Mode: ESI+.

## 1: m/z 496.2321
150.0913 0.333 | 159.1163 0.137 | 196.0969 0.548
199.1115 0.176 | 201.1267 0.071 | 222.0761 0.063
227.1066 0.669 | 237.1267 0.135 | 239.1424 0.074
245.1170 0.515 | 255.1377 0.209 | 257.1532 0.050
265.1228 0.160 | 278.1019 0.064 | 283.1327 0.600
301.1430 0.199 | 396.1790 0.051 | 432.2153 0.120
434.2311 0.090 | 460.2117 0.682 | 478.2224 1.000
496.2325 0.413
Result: Composition C28H34NO7+; not identified further. RT = 5.3 min.
Assigned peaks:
150.0913: C9H12NO+
159.1163: C12H15+
196.0969: C10H14NO3+
199.1115: C14H15O+
201.1267: C14H17O+
222.0761: C11H12NO4+
227.1066: C15H15O2+
237.1267: C17H17O+
239.1424: C17H19O+
245.1170: C15H17O3+
255.1377: C17H19O2+
257.1532: C17H21O2+
265.1228: C18H17O2+
278.1019: C14H16NO5+
283.1327: C18H19O3+
301.1430: C18H21O4+
396.1790: C23H26NO5+
432.2153: C27H30NO4+ (loss of CH2O2 + H2O)
434.2311: C27H32NO4+ (loss of CH2O3)
460.2117: C28H30NO5+ (loss of 2 H2O)
478.2224: C28H32NO6+ (loss of H2O)
496.2325: C28H34NO7+ precursor

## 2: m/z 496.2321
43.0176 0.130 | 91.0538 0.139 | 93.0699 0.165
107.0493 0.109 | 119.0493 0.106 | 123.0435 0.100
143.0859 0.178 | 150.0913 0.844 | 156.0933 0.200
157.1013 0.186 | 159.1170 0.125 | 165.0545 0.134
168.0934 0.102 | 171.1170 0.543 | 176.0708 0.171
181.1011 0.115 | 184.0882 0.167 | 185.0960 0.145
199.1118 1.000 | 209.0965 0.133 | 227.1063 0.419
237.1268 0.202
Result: Composition C28H34NO7+; not identified further. RT = 5.3 min.
Assigned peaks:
43.0176: C2H3O+
91.0538: C7H7+
93.0699: C7H9+
107.0493: C7H7O+
119.0493: C8H7O+
123.0435: C7H7O2+
143.0859: C11H11+
150.0913: C9H12NO+
156.0933: C12H12+•
157.1013: C12H13+
159.1170: C12H15+
165.0545: C9H9O3+
168.0934: C13H12+•
171.1170: C13H15+
176.0708: C10H10NO2+
181.1011: C14H13+
184.0882: C13H12O+•
185.0960: C13H13O+
199.1118: C14H15O+
209.0965: C15H13O+
227.1063: C15H15O2+
237.1268: C17H17O+

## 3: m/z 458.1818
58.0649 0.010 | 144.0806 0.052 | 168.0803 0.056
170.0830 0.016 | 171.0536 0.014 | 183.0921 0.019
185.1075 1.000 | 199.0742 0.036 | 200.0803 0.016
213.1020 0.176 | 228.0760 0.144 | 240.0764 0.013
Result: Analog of BRD-K35234321-001-01-9 (CC1C(=O)N2c3ccccc3C3(O)CC4C(=O)NC(C)(c5nc6ccccc6c(=O)n54)N1C23); mass difference +14.0157, +CH2. That gives C25H23N5O4 ([M+H]+). Likely change: one more CH2 (methylated form or homolog). The link is tentative. RT = 5.3 min.
Assigned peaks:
144.0806: C10H10N+
168.0803: C12H10N+
183.0921: C12H11N2+
185.1075: C12H13N2+
213.1020: C13H13N2O+
228.0760: C12H10N3O2+
240.0764: C13H10N3O2+

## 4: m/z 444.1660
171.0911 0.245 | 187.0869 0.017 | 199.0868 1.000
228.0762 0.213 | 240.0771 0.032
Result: Composition C24H22N5O4+; not identified further. Likely class: Diazanaphthalenes. RT = 5.3 min.
Assigned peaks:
171.0911: C11H11N2+
199.0868: C12H11N2O+
228.0762: C12H10N3O2+

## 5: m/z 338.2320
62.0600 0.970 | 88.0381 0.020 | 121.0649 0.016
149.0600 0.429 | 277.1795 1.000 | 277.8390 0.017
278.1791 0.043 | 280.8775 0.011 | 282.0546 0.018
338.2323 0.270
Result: Composition C19H32NO4+; not identified further. RT = 5.3 min.
Assigned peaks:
62.0600: C2H8NO+
149.0600: C9H9O2+
277.1795: C17H25O3+ (loss of C2H7NO)
338.2323: C19H32NO4+ precursor

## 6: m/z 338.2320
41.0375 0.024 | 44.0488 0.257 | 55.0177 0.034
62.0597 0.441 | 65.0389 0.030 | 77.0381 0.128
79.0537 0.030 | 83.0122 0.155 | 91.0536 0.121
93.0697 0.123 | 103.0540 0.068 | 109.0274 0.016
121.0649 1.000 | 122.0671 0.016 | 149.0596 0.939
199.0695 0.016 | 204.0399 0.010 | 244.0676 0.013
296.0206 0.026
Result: Composition C19H32NO4+; not identified further. RT = 5.3 min.
Assigned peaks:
44.0488: C2H6N+
62.0597: C2H8NO+
77.0381: C6H5+
83.0122: C4H3O2+
91.0536: C7H7+
93.0697: C7H9+
103.0540: C8H7+
121.0649: C8H9O+
149.0596: C9H9O2+

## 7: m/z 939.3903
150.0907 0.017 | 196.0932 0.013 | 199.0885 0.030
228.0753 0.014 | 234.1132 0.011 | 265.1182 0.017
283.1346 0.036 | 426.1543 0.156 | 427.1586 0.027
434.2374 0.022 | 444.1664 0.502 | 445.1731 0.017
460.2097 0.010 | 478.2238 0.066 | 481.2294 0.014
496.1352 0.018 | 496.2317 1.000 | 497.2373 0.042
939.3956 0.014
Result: Not annotated. RT = 5.3 min

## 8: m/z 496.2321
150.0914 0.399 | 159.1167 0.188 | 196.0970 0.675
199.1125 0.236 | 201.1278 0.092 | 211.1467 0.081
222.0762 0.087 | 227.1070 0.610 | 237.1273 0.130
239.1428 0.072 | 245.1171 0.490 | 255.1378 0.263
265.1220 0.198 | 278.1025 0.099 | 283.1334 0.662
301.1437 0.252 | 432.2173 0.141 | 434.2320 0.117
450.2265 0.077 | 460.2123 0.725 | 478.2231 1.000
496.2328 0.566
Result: Composition C28H34NO7+; not identified further. RT = 5.4 min.
Assigned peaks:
150.0914: C9H12NO+
159.1167: C12H15+
196.0970: C10H14NO3+
201.1278: C14H17O+
222.0762: C11H12NO4+
227.1070: C15H15O2+
237.1273: C17H17O+
239.1428: C17H19O+
245.1171: C15H17O3+
255.1378: C17H19O2+
265.1220: C18H17O2+
278.1025: C14H16NO5+
283.1334: C18H19O3+
301.1437: C18H21O4+
432.2173: C27H30NO4+ (loss of CH2O2 + H2O)
434.2320: C27H32NO4+ (loss of CH2O3)
450.2265: C27H32NO5+ (loss of CH2O2)
460.2123: C28H30NO5+ (loss of 2 H2O)
478.2231: C28H32NO6+ (loss of H2O)
496.2328: C28H34NO7+ precursor

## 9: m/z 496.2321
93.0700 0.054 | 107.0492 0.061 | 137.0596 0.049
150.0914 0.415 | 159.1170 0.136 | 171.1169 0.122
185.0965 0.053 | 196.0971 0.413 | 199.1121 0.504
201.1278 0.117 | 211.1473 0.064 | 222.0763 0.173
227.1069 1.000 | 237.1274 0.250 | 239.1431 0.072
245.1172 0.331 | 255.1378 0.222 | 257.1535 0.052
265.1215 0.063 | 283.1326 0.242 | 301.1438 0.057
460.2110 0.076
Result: Tentative composition C28H34NO7+. RT = 5.4 min.
Assigned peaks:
93.0700: C7H9+
107.0492: C7H7O+
137.0596: C8H9O2+
150.0914: C9H12NO+
159.1170: C12H15+
171.1169: C13H15+
185.0965: C13H13O+
196.0971: C10H14NO3+
199.1121: C14H15O+
201.1278: C14H17O+
211.1473: C16H19+
222.0763: C11H12NO4+
227.1069: C15H15O2+
237.1274: C17H17O+
239.1431: C17H19O+
245.1172: C15H17O3+
255.1378: C17H19O2+
257.1535: C17H21O2+
265.1215: C18H17O2+
283.1326: C18H19O3+
301.1438: C18H21O4+
460.2110: C28H30NO5+ (loss of 2 H2O)

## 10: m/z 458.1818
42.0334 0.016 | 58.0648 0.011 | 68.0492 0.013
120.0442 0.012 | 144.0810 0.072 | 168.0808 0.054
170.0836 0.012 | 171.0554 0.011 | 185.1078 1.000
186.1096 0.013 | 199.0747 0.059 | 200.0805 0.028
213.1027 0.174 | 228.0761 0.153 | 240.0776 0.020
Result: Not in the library, but it fragments like BRD-K35234321-001-01-9 (CC1C(=O)N2c3ccccc3C3(O)CC4C(=O)NC(C)(c5nc6ccccc6c(=O)n54)N1C23) offset by +14.0157 = +CH2. Ion C25H24N5O4+, neutral C25H23N5O4. Reads as one more CH2 (methylated form or homolog). Treat the relationship as a lead only. RT = 5.4 min.
Assigned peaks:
144.0810: C10H10N+
168.0808: C12H10N+
171.0554: C10H7N2O+
185.1078: C12H13N2+
213.1027: C13H13N2O+
228.0761: C12H10N3O2+

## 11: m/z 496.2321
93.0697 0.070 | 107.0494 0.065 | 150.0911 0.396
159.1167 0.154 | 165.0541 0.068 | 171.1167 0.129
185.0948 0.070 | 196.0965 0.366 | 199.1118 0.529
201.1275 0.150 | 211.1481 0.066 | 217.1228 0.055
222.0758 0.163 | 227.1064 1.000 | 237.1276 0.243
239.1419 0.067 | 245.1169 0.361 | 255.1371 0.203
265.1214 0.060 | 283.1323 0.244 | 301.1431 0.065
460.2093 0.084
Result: Tentative composition C28H34NO7+. RT = 5.4 min.
Assigned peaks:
93.0697: C7H9+
107.0494: C7H7O+
150.0911: C9H12NO+
159.1167: C12H15+
165.0541: C9H9O3+
171.1167: C13H15+
185.0948: C13H13O+
196.0965: C10H14NO3+
199.1118: C14H15O+
201.1275: C14H17O+
211.1481: C16H19+
217.1228: C14H17O2+
222.0758: C11H12NO4+
227.1064: C15H15O2+
237.1276: C17H17O+
239.1419: C17H19O+
245.1169: C15H17O3+
255.1371: C17H19O2+
265.1214: C18H17O2+
283.1323: C18H19O3+
301.1431: C18H21O4+
460.2093: C28H30NO5+ (loss of 2 H2O)

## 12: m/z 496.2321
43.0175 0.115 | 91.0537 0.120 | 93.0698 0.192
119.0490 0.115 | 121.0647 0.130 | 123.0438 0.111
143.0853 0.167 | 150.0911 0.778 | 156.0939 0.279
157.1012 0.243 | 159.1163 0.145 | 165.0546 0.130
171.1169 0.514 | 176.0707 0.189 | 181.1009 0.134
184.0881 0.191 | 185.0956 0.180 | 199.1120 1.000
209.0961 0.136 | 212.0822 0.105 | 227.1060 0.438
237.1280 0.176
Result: Composition C28H34NO7+; not identified further. RT = 5.4 min.
Assigned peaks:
43.0175: C2H3O+
91.0537: C7H7+
93.0698: C7H9+
119.0490: C8H7O+
121.0647: C8H9O+
123.0438: C7H7O2+
143.0853: C11H11+
150.0911: C9H12NO+
156.0939: C12H12+•
157.1012: C12H13+
159.1163: C12H15+
165.0546: C9H9O3+
171.1169: C13H15+
176.0707: C10H10NO2+
181.1009: C14H13+
184.0881: C13H12O+•
185.0956: C13H13O+
199.1120: C14H15O+
209.0961: C15H13O+
212.0822: C14H12O2+•
227.1060: C15H15O2+
237.1280: C17H17O+

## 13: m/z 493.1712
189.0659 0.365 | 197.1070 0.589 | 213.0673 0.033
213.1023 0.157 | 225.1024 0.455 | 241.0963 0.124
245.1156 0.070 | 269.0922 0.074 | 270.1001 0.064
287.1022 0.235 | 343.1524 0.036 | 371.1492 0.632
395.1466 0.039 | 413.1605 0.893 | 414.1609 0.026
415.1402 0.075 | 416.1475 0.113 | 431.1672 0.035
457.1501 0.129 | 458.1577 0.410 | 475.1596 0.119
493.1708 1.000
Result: Ion C25H25N4O7+, likely [M+H]+ of C25H24N4O7; structure open. RT = 5.4 min.
Assigned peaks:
189.0659: C10H9N2O2+
197.1070: C13H13N2+
213.1023: C13H13N2O+
225.1024: C14H13N2O+
241.0963: C14H13N2O2+
269.0922: C15H13N2O3+
287.1022: C15H15N2O4+
415.1402: C23H19N4O4+ (loss of C2H6O3)
457.1501: C25H21N4O5+ (loss of 2 H2O)
458.1577: C25H22N4O5+•
475.1596: C25H23N4O6+ (loss of H2O)
493.1708: C25H25N4O7+ precursor

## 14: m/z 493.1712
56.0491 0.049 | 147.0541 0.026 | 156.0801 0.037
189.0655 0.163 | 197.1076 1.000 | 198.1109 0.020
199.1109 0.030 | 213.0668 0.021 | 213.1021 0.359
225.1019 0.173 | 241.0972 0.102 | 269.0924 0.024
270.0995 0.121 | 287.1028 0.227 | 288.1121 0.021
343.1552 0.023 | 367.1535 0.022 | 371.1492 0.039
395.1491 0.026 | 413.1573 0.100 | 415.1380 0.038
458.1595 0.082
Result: Ion C25H25N4O7+, likely [M+H]+ of C25H24N4O7; structure open. Likely class: Carboxylic acids and derivatives. RT = 5.4 min.
Ranked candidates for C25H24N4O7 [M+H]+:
CC(=O)OC1(CC(C(=O)O)n2cnc3ccccc3c2=O)c2ccccc2N2C(=O)C(C)(C)N(O)C21 (in silico) 13%
CC(=O)ON1C2N(C(=O)C1(C)C)c1ccccc1C2(O)CC(C(=O)O)n1cnc2ccccc2c1=O (in silico) 5%
not listed 82%
Assigned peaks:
56.0491: C3H6N+
189.0655: C10H9N2O2+
197.1076: C13H13N2+
213.1021: C13H13N2O+
225.1019: C14H13N2O+
241.0972: C14H13N2O2+
270.0995: C15H14N2O3+•
287.1028: C15H15N2O4+

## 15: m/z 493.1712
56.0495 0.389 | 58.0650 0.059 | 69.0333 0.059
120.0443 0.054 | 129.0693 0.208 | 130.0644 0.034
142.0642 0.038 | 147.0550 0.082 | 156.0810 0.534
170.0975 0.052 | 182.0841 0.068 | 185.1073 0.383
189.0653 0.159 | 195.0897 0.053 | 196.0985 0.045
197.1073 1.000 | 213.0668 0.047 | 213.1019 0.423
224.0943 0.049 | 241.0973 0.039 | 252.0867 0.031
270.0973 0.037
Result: Composition C25H25N4O7+; not identified further. RT = 5.4 min.
Assigned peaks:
56.0495: C3H6N+
58.0650: C3H8N+
69.0333: C4H5O+
120.0443: C7H6NO+
129.0693: C10H9+
147.0550: C8H7N2O+
156.0810: C11H10N+
185.1073: C12H13N2+
189.0653: C10H9N2O2+
197.1073: C13H13N2+
213.1019: C13H13N2O+

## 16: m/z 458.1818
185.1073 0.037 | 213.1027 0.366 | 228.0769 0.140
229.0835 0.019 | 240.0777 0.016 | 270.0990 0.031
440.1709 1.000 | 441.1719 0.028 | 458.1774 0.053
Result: Composition C25H24N5O4+; not identified further. Likely class: Diazanaphthalenes. RT = 5.4 min.
Assigned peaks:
213.1027: C13H13N2O+
228.0769: C12H10N3O2+
440.1709: C25H22N5O3+ (loss of H2O)
458.1774: C25H24N5O4+ precursor

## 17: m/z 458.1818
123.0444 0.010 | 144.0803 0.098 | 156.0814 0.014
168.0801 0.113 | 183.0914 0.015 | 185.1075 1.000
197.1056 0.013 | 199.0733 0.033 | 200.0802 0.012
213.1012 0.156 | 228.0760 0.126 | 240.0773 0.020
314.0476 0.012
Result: Level 3: related to the [M+H]+ ion of BRD-K35234321-001-01-9, CC1C(=O)N2c3ccccc3C3(O)CC4C(=O)NC(C)(c5nc6ccccc6c(=O)n54)N1C23, with +CH2 (+14.0157 Da). So [M+H]+ of C25H23N5O4. Reads as one more CH2 (methylated form or homolog). The link is tentative. RT = 5.4 min.
Assigned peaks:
144.0803: C10H10N+
168.0801: C12H10N+
183.0914: C12H11N2+
185.1075: C12H13N2+
213.1012: C13H13N2O+
228.0760: C12H10N3O2+
240.0773: C13H10N3O2+

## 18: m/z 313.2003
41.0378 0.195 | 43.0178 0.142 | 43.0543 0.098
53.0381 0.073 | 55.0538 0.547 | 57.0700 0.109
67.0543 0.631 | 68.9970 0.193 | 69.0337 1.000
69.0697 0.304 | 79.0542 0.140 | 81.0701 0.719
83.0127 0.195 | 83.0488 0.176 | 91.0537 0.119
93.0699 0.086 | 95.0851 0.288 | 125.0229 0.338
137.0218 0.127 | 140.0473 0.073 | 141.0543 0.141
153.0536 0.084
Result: Ion C17H29O5+, likely [M+H]+ of C17H28O5; structure open. RT = 5.4 min.
Assigned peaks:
41.0378: C3H5+
43.0178: C2H3O+
43.0543: C3H7+
53.0381: C4H5+
55.0538: C4H7+
57.0700: C4H9+
67.0543: C5H7+
68.9970: C3HO2+
69.0337: C4H5O+
69.0697: C5H9+
79.0542: C6H7+
81.0701: C6H9+
83.0127: C4H3O2+
83.0488: C5H7O+
91.0537: C7H7+
93.0699: C7H9+
95.0851: C7H11+
125.0229: C6H5O3+
141.0543: C7H9O3+
153.0536: C8H9O3+

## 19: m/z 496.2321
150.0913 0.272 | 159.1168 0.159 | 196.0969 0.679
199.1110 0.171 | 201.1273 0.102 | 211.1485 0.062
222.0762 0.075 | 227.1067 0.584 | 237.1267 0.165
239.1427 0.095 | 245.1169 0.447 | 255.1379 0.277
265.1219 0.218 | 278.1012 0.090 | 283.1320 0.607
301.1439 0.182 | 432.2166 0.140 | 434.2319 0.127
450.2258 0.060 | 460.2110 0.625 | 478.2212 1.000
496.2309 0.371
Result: Composition C28H34NO7+; not identified further. RT = 5.4 min.
Assigned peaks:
150.0913: C9H12NO+
159.1168: C12H15+
196.0969: C10H14NO3+
199.1110: C14H15O+
201.1273: C14H17O+
211.1485: C16H19+
222.0762: C11H12NO4+
227.1067: C15H15O2+
237.1267: C17H17O+
239.1427: C17H19O+
245.1169: C15H17O3+
255.1379: C17H19O2+
265.1219: C18H17O2+
278.1012: C14H16NO5+
283.1320: C18H19O3+
301.1439: C18H21O4+
432.2166: C27H30NO4+ (loss of CH2O2 + H2O)
434.2319: C27H32NO4+ (loss of CH2O3)
450.2258: C27H32NO5+ (loss of CH2O2)
460.2110: C28H30NO5+ (loss of 2 H2O)
478.2212: C28H32NO6+ (loss of H2O)
496.2309: C28H34NO7+ precursor

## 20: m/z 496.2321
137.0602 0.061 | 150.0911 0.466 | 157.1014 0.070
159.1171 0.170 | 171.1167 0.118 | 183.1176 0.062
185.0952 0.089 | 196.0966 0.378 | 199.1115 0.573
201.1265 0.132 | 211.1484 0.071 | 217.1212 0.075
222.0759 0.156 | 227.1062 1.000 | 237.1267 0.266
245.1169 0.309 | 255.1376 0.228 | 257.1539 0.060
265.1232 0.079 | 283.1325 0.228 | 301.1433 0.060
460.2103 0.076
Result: Tentative composition C28H34NO7+. RT = 5.4 min.
Assigned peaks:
137.0602: C8H9O2+
150.0911: C9H12NO+
157.1014: C12H13+
159.1171: C12H15+
171.1167: C13H15+
185.0952: C13H13O+
196.0966: C10H14NO3+
199.1115: C14H15O+
201.1265: C14H17O+
211.1484: C16H19+
217.1212: C14H17O2+
222.0759: C11H12NO4+
227.1062: C15H15O2+
237.1267: C17H17O+
245.1169: C15H17O3+
255.1376: C17H19O2+
257.1539: C17H21O2+
283.1325: C18H19O3+
301.1433: C18H21O4+
460.2103: C28H30NO5+ (loss of 2 H2O)

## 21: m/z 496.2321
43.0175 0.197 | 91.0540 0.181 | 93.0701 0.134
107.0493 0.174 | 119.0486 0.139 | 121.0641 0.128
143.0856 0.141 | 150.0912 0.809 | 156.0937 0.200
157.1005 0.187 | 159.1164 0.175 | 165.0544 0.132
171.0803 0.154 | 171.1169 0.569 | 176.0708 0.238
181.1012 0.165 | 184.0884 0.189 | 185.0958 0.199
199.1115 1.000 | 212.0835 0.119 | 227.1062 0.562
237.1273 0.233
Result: Composition C28H34NO7+; not identified further. RT = 5.4 min.
Assigned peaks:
43.0175: C2H3O+
91.0540: C7H7+
93.0701: C7H9+
107.0493: C7H7O+
119.0486: C8H7O+
121.0641: C8H9O+
143.0856: C11H11+
150.0912: C9H12NO+
156.0937: C12H12+•
157.1005: C12H13+
159.1164: C12H15+
165.0544: C9H9O3+
171.0803: C12H11O+
171.1169: C13H15+
176.0708: C10H10NO2+
181.1012: C14H13+
184.0884: C13H12O+•
185.0958: C13H13O+
199.1115: C14H15O+
212.0835: C14H12O2+•
227.1062: C15H15O2+
237.1273: C17H17O+

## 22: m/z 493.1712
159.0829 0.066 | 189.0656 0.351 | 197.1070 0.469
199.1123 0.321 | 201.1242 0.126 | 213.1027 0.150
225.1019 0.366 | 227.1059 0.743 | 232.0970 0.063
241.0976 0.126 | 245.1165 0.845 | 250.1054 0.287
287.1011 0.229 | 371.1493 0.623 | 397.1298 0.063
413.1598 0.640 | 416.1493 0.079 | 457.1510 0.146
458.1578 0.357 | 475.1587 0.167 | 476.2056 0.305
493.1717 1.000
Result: Ion C25H25N4O7+, likely [M+H]+ of C25H24N4O7; structure open. RT = 5.4 min.
Assigned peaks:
189.0656: C10H9N2O2+
197.1070: C13H13N2+
199.1123: C14H15O+
213.1027: C13H13N2O+
225.1019: C14H13N2O+
227.1059: C15H15O2+
232.0970: C13H14NO3+
241.0976: C14H13N2O2+
245.1165: C15H17O3+
287.1011: C15H15N2O4+
397.1298: C23H17N4O3+ (loss of C2H8O4)
457.1510: C25H21N4O5+ (loss of 2 H2O)
458.1578: C25H22N4O5+•
475.1587: C25H23N4O6+ (loss of H2O)
493.1717: C25H25N4O7+ precursor

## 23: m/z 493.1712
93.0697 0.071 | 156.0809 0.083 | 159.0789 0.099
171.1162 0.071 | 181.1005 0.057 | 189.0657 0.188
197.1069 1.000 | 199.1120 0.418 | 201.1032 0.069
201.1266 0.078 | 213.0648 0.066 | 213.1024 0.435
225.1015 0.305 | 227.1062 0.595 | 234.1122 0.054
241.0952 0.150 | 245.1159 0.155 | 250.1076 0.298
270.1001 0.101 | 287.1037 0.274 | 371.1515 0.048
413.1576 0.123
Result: Ion C25H25N4O7+, likely [M+H]+ of C25H24N4O7; structure open. Likely class: Carboxylic acids and derivatives. RT = 5.4 min.
Assigned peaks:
93.0697: C7H9+
156.0809: C11H10N+
171.1162: C13H15+
181.1005: C14H13+
189.0657: C10H9N2O2+
197.1069: C13H13N2+
199.1120: C14H15O+
201.1266: C14H17O+
213.0648: C12H9N2O2+
213.1024: C13H13N2O+
225.1015: C14H13N2O+
227.1062: C15H15O2+
234.1122: C13H16NO3+
241.0952: C11H15NO5+•
250.1076: C13H16NO4+
270.1001: C15H14N2O3+•
287.1037: C18H13N3O+•

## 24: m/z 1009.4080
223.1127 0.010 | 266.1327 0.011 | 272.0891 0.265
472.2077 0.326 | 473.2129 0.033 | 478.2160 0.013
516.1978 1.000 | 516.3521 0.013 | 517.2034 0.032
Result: No annotation. RT = 5.4 min

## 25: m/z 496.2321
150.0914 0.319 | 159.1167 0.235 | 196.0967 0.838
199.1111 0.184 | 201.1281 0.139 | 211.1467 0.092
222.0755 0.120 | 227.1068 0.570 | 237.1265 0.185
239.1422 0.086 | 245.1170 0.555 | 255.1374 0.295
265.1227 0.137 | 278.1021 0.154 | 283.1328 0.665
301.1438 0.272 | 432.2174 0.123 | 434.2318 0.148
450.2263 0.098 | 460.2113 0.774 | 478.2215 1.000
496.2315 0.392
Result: Composition C28H34NO7+; not identified further. RT = 5.4 min.
Assigned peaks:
150.0914: C9H12NO+
159.1167: C12H15+
196.0967: C10H14NO3+
199.1111: C14H15O+
201.1281: C14H17O+
222.0755: C11H12NO4+
227.1068: C15H15O2+
237.1265: C17H17O+
239.1422: C17H19O+
245.1170: C15H17O3+
255.1374: C17H19O2+
265.1227: C18H17O2+
278.1021: C14H16NO5+
283.1328: C18H19O3+
301.1438: C18H21O4+
432.2174: C27H30NO4+ (loss of CH2O2 + H2O)
434.2318: C27H32NO4+ (loss of CH2O3)
450.2263: C27H32NO5+ (loss of CH2O2)
460.2113: C28H30NO5+ (loss of 2 H2O)
478.2215: C28H32NO6+ (loss of H2O)
496.2315: C28H34NO7+ precursor

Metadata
Organism: Penicillium atrosanguineum
Mass spectrometer: 6545 Q-TOF LC/MS
Preparation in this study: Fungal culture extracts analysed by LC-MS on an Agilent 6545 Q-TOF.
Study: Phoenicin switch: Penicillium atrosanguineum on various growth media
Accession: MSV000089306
